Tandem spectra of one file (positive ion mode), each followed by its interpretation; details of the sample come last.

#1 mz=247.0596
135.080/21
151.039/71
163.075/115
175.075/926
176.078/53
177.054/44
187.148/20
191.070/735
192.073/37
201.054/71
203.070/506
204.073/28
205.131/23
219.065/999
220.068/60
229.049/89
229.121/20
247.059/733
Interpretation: Composition C13H11O5+; not identified further. Confidence 1.00. It comes off at 3.7 min.
Peaks: 247.059 precursor; 229.049 C13H9O4+ (H2O lost); 219.065 C12H11O4+ (CO lost); 203.070 C12H11O3+ (CO2 lost); 201.054 C12H9O3+ (CH2O2 lost); 191.070 C11H11O3+ (C2O2 lost); 177.054 C10H9O3+ (C3H2O2 lost); 175.075 C11H11O2+ (C2O3 lost); 163.075 C10H11O2+ (C3O3 lost); 151.039 C8H7O3+ (C5H4O2 lost)

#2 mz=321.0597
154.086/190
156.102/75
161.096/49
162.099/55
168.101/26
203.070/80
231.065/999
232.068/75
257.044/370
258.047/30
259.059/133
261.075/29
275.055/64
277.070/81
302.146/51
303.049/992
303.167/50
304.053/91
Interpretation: C15H13O8+; most likely C15H12O8 as [M+H]+. No structure assigned. Likely class: Benzene and substituted derivatives. Confidence 0.97. It comes off at 3.7 min.
Peaks: 303.049 C15H11O7+ (H2O lost); 277.070 C14H13O6+ (CO2 lost); 275.055 C14H11O6+ (CH2O2 lost); 259.059 C14H11O5+ (CH2O3 lost); 257.044 C14H9O5+ (CH2O2 + H2O lost); 231.065 C13H11O4+ (C2H2O4 lost); 203.070 C12H11O3+ (C3H2O5 lost)
Structure candidates for C15H12O8 [M+H]+, most likely first: alternarian acid, COc1cc(O)c(C(=O)O)c(-c2c(C)cc(C(=O)O)oc2=O)c1 (30%); Alternatain B, COc1cc(O)c(C(=O)O)c(-c2cc(=O)oc(C(=O)O)c2C)c1 (7%); COc1cc(O)c(C(=O)O)c(-c2c(C)cc(=O)oc2C(=O)O)c1 (4%); COc1cc(O)cc(-c2c(C)cc(C(=O)O)oc2=O)c1C(=O)O (4%); COc1cc(O)c2c(=O)oc(C(=O)O)c(C(C)=CC(=O)O)c2c1 (3%); not listed (52%)

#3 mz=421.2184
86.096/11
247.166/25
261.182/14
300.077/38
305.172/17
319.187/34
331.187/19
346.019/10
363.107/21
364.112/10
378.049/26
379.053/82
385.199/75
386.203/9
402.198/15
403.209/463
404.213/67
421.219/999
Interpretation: C21H34NaO7+; most likely C21H34O7 as [M+Na]+. No structure assigned. Confidence 0.95. It comes off at 3.7 min.
Peaks: 421.219 precursor; 403.209 C21H32NaO6+ (H2O lost); 319.187 C17H28NaO4+ (C4H6O3 lost); 247.166 C14H24NaO2+ (C7H10O5 lost)

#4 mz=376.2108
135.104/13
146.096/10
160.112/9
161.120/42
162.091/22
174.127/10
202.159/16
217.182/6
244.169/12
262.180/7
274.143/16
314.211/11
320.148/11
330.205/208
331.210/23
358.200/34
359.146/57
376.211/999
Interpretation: Tentative composition C21H30NO5+. Confidence 0.65. It comes off at 3.6 min.
Peaks: 376.211 precursor; 358.200 C21H28NO4+ (H2O lost); 330.205 C20H28NO3+ (CH2O2 lost); 320.148 C17H22NO5+ (C4H8 lost); 314.211 C20H28NO2+ (CH2O3 lost); 274.143 C16H20NO3+ (C5H10O2 lost); 244.169 C16H22NO+ (C5H8O4 lost); 202.159 C14H20N+ (C7H10O5 lost); 174.127 C12H16N+; 162.091 C10H12NO+; 161.120 C11H15N+•; 160.112 C11H14N+; 146.096 C10H12N+
Structure candidates for C21H29NO5 [M+H]+, most likely first: CCC1C2C(CCCN3C(C4CCC(=O)O4)CCC23)OC12C=C(C)C(=O)O2 (20%); not listed (80%)

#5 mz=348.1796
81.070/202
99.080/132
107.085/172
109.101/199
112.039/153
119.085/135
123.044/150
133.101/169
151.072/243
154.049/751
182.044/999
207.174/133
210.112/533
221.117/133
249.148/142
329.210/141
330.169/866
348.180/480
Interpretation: C19H26NO5+; most likely C19H25NO5 as [M+H]+. No structure assigned. Confidence 0.93. It comes off at 3.7 min.
Peaks: 348.180 precursor; 330.169 C19H24NO4+ (H2O lost); 249.148 C15H21O3+ (C4H5NO2 lost); 221.117 C13H17O3+ (C6H9NO2 lost); 210.112 C11H16NO3+ (C8H10O2 lost); 207.174 C14H23O+ (C5H3NO4 lost); 182.044 C8H8NO4+ (C11H18O lost); 154.049 C7H8NO3+ (C12H18O2 lost); 133.101 C10H13+; 123.044 C7H7O2+; 119.085 C9H11+; 112.039 C5H6NO2+; 109.101 C8H13+; 107.085 C8H11+; 99.080 C6H11O+; 81.070 C6H9+

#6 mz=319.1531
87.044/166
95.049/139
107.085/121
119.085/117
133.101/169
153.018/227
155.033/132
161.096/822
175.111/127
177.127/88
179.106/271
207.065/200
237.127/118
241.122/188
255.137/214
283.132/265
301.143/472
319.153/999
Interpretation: Composition C18H23O5+; not identified further. Confidence 1.00. It comes off at 3.7 min.
Peaks: 319.153 precursor; 301.143 C18H21O4+ (H2O lost); 283.132 C18H19O3+ (2 H2O lost); 255.137 C17H19O2+ (CH2O2 + H2O lost); 241.122 C16H17O2+ (C2H6O3 lost); 237.127 C17H17O+ (CH6O4 lost); 207.065 C11H11O4+ (C7H12O lost); 179.106 C11H15O2+ (C7H8O3 lost); 177.127 C12H17O+ (C6H6O4 lost); 175.111 C12H15O+ (C6H8O4 lost); 161.096 C11H13O+ (C7H10O4 lost); 155.033 C7H7O4+ (C11H16O lost); 153.018 C7H5O4+ (C11H18O lost); 133.101 C10H13+ (C8H10O5 lost); 119.085 C9H11+; 107.085 C8H11+; 95.049 C6H7O+; 87.044 C4H7O2+

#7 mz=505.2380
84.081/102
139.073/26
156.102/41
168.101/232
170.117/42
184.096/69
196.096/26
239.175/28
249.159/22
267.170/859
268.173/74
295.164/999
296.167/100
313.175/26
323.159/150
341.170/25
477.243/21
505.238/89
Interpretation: No annotation. It comes off at 3.7 min.

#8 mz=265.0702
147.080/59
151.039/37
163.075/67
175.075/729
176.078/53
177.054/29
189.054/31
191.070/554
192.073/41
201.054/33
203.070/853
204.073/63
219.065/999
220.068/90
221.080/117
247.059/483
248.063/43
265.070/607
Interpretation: C13H13O6+; most likely C13H12O6 as [M+H]+. No structure assigned. Confidence 0.95. It comes off at 3.7 min.
Peaks: 265.070 precursor; 247.059 C13H11O5+ (H2O lost); 221.080 C12H13O4+ (CO2 lost); 219.065 C12H11O4+ (CH2O2 lost); 203.070 C12H11O3+ (CH2O3 lost); 191.070 C11H11O3+ (C2H2O3 lost); 175.075 C11H11O2+ (C2H2O4 lost); 163.075 C10H11O2+ (C3H2O4 lost); 147.080 C10H11O+ (C3H2O5 lost)
Structure candidates for C13H12O6 [M+H]+, most likely first: COc1cc(O)c2c(c1)C1OC(=O)CC1(C)OC2=O (26%); not listed (74%)

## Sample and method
Organism: Alternaria
Mass spectrometer: Q Exactive
Preparation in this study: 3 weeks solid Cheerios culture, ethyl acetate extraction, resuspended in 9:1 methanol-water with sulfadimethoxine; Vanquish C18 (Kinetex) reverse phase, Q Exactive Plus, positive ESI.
Extract: ethyl acetate
Material: fungal culture extract
Method: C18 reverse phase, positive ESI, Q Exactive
Time: 3 weeks
Data set: Chemical and Genetic Fungal Diversity
Keywords: LCMS, ALTERNARIA
MassIVE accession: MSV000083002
